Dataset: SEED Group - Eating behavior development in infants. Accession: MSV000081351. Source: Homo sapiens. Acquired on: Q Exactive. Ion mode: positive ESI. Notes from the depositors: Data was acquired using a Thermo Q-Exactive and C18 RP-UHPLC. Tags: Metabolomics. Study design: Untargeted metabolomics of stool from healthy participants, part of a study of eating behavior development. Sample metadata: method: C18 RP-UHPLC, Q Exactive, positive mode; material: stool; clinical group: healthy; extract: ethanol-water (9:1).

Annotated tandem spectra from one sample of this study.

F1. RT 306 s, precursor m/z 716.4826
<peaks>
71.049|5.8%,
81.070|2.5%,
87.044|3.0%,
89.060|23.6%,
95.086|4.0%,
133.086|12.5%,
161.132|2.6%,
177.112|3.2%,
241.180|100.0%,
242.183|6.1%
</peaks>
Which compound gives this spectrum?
Assigned ions: 241.180 C14H25O3+, 95.086 C7H11+, 89.060 C4H9O2+, 71.049 C4H7O+. C34H70NO14+; most likely C34H66O14 as [M+NH4]+. No structure assigned. (p = 0.99)

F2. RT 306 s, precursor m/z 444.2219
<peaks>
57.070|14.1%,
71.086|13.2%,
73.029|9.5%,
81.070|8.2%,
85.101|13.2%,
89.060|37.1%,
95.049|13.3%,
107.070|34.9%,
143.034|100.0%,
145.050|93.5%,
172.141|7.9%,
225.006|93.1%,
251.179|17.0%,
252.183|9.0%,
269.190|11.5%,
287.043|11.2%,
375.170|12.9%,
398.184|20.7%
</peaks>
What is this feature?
Main product ions: 225.006 C6H9O7S+, 145.050 C6H9O4+, 143.034 C6H7O4+. Composition C18H38NO9S+; not identified further. Class: Fatty Acyls. (p = 0.97)

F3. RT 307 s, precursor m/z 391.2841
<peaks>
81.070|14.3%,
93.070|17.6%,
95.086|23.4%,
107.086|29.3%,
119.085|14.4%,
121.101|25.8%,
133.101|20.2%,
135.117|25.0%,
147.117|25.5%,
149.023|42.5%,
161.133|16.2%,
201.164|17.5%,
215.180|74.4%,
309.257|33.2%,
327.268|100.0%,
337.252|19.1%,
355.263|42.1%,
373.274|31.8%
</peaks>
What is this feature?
Neutral losses: H4O2 (two waters) to 355.263. Formula C24H38O4, ion [M+H]+. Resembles 12-Ketolithocholic acid (CC(CCC(=O)O)C1CCC2C3CCC4CC(O)CCC4(C)C3CC(=O)C12C) but not peak for peak; possibly an isomer.

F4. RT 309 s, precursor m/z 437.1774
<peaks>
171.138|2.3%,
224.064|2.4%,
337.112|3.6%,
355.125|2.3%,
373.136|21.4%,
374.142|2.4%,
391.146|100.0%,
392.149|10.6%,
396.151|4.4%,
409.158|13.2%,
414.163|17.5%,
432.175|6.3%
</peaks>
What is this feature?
Unknown.

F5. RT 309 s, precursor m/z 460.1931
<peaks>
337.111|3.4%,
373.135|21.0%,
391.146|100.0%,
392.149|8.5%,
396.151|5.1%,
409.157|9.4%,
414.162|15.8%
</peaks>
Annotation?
No confident match or formula.

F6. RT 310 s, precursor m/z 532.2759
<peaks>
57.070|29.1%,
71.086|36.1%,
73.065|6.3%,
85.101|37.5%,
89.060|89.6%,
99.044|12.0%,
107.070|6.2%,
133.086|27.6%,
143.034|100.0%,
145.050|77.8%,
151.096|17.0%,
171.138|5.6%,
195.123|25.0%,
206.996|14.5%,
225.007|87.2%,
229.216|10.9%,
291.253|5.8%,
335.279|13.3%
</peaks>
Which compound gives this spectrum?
Fragment formulas: 225.007 C6H9O7S+, 145.050 C6H9O4+, 143.034 C6H7O4+, 89.060 C4H9O2+, 85.101 C6H13+, 71.086 C5H11+. C22H46NO11S+; most likely C22H42O11S as [M+NH4]+. No structure assigned. Class: Fatty Acyls. (p = 0.95)

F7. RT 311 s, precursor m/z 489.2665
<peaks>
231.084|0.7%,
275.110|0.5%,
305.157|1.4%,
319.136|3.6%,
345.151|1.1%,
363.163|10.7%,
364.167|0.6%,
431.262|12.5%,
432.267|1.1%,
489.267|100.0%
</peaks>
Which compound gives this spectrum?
Fragments: 345.151 C14H26NaO8+, 319.136 C12H24NaO8+, 305.157 C12H26NaO7+, 231.084 C8H16NaO6+. C22H42NaO10+; most likely C22H42O10 as [M+Na]+. No structure assigned. (p = 0.99).
Possible structures for C22H42O10 [M+Na]+ (probability): 0.43 CCCCCCCC(=O)OCCOCCOCCOCCOCCOCCOCC(=O)O; 0.28 CCCCC(CC)C(=O)OCCOCCOCCOCCOCCOCCOCC(=O)O; 0.29 not listed

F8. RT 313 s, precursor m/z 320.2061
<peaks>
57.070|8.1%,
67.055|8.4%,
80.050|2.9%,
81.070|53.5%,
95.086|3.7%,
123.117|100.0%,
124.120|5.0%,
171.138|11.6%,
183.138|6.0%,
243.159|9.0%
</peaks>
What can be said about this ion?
Main product ions: 171.138 C10H19O2+, 123.117 C9H15+, 81.070 C6H9+. C15H30NO6+; most likely C15H26O6 as [M+NH4]+. No structure assigned. (p = 0.98).
Possible structures for C15H26O6 [M+NH4]+ (probability): 0.32 2,2-bis(acetyloxymethyl)heptyl acetate, CCCCCC(COC(C)=O)(COC(C)=O)COC(C)=O; 0.04 (6,7-diacetyloxy-5-ethylheptyl) acetate, CCC(CCCCOC(C)=O)C(COC(C)=O)OC(C)=O; 0.04 CCCCCCC(OC(C)=O)C(COC(C)=O)OC(C)=O (in silico); 0.60 not listed

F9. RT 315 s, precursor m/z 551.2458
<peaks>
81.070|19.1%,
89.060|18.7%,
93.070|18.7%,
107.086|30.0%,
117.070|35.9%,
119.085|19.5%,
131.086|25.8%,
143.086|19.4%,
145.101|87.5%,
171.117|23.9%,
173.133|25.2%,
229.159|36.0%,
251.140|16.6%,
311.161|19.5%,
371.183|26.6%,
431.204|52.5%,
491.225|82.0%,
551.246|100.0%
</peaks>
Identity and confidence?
Peaks explained: 371.183 C20H28NaO5+, 229.159 C16H21O+, 145.101 C11H13+, 131.086 C10H11+, 117.070 C9H9+, 107.086 C8H11+. C26H40NaO11+; most likely C26H40O11 as [M+Na]+. No structure assigned. (p = 0.99)

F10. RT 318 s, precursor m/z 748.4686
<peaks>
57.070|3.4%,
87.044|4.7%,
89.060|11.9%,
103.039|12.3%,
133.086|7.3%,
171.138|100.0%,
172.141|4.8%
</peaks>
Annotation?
C34H70NO16+; most likely C34H66O16 as [M+NH4]+. No structure assigned. Class: Carboxylic acids and derivatives. (p = 0.99).
Possible structures for C34H66O16 [M+NH4]+ (probability): 0.46 CCCCCCCC(=O)OCCOCCOCCOCCOCCOCCOCCOCCOCCOCCOCCOCCOCC(=O)O; 0.54 not listed

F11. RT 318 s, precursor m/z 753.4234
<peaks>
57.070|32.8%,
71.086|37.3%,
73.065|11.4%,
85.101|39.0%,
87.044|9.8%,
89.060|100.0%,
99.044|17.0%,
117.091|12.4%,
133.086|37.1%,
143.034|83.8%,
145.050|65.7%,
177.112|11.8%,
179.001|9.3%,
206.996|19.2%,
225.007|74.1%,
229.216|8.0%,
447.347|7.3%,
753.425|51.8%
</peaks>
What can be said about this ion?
C34H66NaO16+; most likely C34H66O16 as [M+Na]+. No structure assigned. This ion alone may not settle the call. (p = 0.92)

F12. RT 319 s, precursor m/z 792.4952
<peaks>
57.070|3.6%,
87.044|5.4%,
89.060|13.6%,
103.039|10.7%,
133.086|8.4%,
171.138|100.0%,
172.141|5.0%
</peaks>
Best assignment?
Fragments: 171.138 C10H19O2+, 103.039 C4H7O3+, 89.060 C4H9O2+, 87.044 C4H7O2+. C36H74NO17+; most likely C36H70O17 as [M+NH4]+. No structure assigned. (p = 0.95)

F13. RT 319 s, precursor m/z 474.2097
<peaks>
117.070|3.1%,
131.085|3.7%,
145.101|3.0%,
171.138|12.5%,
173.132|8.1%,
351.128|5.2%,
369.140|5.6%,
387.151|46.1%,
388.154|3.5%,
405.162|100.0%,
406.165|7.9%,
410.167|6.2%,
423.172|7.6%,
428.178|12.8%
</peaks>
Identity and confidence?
Not annotated.

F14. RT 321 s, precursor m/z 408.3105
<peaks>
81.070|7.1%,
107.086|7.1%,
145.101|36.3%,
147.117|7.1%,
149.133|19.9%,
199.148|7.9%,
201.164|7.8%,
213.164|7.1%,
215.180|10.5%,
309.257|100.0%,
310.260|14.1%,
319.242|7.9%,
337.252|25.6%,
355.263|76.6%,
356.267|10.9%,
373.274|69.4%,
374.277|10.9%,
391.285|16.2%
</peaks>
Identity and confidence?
Formula C24H38O4, ion [M+NH4]+. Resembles 12-Ketolithocholic acid (CC(CCC(=O)O)C1CCC2C3CCC4CC(O)CCC4(C)C3CC(=O)C12C) but not peak for peak; possibly an isomer.

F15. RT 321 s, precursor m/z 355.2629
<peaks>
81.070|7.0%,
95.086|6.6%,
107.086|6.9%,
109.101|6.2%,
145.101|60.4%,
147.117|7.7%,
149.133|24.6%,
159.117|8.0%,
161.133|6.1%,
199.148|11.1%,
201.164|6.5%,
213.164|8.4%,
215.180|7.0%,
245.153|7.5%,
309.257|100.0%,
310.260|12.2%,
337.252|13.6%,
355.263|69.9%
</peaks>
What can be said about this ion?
Fragment formulas: 309.257 C23H33+, 149.133 C11H17+, 145.101 C11H13+. Composition C24H35O2+; not identified further. Class: Steroids and steroid derivatives. (p = 1.00)

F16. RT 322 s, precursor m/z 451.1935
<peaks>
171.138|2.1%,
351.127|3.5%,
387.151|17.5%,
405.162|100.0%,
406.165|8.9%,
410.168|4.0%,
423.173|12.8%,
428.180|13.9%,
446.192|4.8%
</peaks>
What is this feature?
No annotation.

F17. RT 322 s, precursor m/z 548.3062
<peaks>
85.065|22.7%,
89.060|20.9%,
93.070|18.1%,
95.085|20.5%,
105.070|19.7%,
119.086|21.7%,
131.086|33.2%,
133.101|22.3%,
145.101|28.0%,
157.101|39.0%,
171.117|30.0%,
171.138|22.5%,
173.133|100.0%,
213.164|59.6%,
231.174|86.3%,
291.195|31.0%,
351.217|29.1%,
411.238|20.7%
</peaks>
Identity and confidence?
Fragment formulas: 231.174 C16H23O+, 213.164 C16H21+, 173.133 C13H17+. C26H46NO11+; most likely C26H42O11 as [M+NH4]+. No structure assigned. (p = 0.95)

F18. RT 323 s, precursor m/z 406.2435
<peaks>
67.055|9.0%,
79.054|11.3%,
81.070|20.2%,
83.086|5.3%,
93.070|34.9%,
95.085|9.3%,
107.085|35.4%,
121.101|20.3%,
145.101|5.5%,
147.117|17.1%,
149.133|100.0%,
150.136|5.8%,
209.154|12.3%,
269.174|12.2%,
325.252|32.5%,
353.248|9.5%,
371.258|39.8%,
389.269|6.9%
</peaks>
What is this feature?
Main product ions: 149.133 C11H17+, 147.117 C11H15+, 121.101 C9H13+, 107.085 C8H11+, 93.070 C7H9+, 81.070 C6H9+. C19H36NO8+; most likely C19H32O8 as [M+NH4]+. No structure assigned. Class: Carboxylic acids and derivatives. (p = 0.96)

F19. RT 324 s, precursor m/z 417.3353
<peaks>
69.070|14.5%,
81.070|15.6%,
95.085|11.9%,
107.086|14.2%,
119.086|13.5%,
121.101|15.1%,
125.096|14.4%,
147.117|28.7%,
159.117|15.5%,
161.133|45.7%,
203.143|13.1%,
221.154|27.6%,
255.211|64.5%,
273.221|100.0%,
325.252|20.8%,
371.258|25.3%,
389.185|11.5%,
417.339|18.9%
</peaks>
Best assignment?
[M+H]+ of C27H44O3. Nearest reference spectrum Tigogenin, CC1CCC2(OC1)OC1CC3C4CCC5CC(O)CCC5(C)C4CCC3(C)C1C2C; the fit is partial, so an isomer is as likely.

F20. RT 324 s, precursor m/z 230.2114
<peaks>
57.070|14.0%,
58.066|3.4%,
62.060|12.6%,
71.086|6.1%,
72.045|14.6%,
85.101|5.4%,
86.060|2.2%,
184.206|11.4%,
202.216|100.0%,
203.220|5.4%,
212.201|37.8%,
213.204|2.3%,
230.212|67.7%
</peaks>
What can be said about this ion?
Main product ions: 212.201 C13H26NO+, 202.216 C12H28NO+. C13H28NO2+; most likely C13H27NO2 as [M+H]+. No structure assigned. (p = 0.95)

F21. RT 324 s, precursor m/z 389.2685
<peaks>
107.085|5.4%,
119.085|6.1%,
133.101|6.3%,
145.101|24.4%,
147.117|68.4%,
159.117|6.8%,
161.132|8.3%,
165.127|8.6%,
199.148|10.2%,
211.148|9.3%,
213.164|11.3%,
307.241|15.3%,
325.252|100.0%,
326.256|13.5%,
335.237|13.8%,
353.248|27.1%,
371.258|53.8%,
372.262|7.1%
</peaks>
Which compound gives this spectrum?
Fragments: 371.258 C24H35O3+, 325.252 C23H33O+, 147.117 C11H15+. Composition C24H37O4+; not identified further. (p = 1.00)

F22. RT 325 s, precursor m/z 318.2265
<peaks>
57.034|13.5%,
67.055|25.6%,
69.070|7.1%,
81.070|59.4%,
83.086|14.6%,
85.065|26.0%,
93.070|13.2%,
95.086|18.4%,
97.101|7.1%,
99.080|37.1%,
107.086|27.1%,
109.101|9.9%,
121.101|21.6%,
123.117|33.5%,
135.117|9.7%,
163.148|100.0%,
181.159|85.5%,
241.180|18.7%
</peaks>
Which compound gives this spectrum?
Main product ions: 181.159 C12H21O+, 163.148 C12H19+, 99.080 C6H11O+, 81.070 C6H9+. C16H32NO5+; most likely C16H28O5 as [M+NH4]+. No structure assigned. (p = 0.92)

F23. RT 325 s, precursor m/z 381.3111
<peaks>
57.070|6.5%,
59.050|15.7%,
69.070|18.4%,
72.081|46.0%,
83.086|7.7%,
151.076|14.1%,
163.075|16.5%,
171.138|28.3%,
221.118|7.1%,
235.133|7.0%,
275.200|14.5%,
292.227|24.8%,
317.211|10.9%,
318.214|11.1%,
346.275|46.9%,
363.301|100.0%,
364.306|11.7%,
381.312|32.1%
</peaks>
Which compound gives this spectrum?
Main product ions: 363.301 C22H39N2O2+, 346.275 C22H36NO2+, 171.138 C10H19O2+, 72.081 C4H10N+. Best ion formula, uncertain: C22H41N2O3+. (p = 0.56)

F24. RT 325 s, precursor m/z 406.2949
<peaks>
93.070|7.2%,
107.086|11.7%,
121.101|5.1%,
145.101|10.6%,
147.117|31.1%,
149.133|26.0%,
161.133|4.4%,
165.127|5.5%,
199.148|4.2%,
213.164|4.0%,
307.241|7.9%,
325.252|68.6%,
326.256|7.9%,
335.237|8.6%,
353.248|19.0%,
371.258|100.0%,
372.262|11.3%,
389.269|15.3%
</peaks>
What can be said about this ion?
Main product ions: 371.258 C24H35O3+, 325.252 C23H33O+, 149.133 C11H17+, 147.117 C11H15+. Composition C24H40NO4+; not identified further. (p = 1.00)

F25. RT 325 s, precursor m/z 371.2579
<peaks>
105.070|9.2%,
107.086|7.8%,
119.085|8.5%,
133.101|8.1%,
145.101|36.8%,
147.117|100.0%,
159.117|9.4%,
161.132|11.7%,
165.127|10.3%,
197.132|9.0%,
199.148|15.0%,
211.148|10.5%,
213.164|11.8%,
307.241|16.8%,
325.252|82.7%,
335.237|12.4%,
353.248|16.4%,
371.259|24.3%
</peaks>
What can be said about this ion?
Main product ions: 325.252 C23H33O+, 147.117 C11H15+, 145.101 C11H13+. Composition C24H35O3+; not identified further. (p = 1.00)

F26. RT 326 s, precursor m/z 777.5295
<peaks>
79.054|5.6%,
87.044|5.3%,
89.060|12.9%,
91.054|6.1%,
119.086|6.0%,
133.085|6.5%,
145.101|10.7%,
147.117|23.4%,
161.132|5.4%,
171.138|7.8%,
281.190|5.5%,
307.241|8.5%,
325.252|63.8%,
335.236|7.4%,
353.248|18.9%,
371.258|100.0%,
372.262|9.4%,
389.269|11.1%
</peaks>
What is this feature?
Composition C48H73O8+; not identified further. This ion alone may not settle the call. (p = 0.91)

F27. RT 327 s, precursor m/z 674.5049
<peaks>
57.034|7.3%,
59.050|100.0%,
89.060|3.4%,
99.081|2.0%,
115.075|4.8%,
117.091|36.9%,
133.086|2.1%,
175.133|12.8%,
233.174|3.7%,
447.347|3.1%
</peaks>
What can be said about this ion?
Fragment formulas: 175.133 C9H19O3+, 117.091 C6H13O2+, 59.050 C3H7O+. Best structure, with high confidence: PPG (11), CC(O)COC(C)COC(C)COC(C)COC(C)COC(C)COC(C)COC(C)COC(C)COC(C)COC(C)CO (C33H68O12, [M+NH4]+). (p = 0.94).
Possible structures for C33H68O12 [M+NH4]+ (probability): 0.94 PPG (11), CC(O)COC(C)COC(C)COC(C)COC(C)COC(C)COC(C)COC(C)COC(C)COC(C)COC(C)CO; 0.06 not listed

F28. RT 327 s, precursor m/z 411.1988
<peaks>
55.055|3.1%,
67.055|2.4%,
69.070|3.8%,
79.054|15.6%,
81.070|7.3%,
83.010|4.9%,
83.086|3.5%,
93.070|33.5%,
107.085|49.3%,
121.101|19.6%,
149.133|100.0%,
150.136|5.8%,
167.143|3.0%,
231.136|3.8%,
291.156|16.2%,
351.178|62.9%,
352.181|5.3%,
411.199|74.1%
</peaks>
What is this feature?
Fragments: 351.178 C17H28NaO6+, 291.156 C15H24NaO4+, 149.133 C11H17+, 121.101 C9H13+, 107.085 C8H11+, 93.070 C7H9+. C19H32NaO8+; most likely C19H32O8 as [M+Na]+. No structure assigned. Class: Carboxylic acids and derivatives. (p = 0.99)

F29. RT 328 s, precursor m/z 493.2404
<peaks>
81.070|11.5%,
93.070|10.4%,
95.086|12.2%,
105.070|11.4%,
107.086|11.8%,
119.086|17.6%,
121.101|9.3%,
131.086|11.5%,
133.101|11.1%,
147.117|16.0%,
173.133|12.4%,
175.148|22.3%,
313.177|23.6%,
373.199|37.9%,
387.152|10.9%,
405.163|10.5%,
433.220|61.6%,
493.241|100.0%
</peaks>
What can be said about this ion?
Fragments: 313.177 C18H26NaO3+, 175.148 C13H19+, 119.086 C9H11+. C24H38NaO9+; most likely C24H38O9 as [M+Na]+. No structure assigned. (p = 0.91)
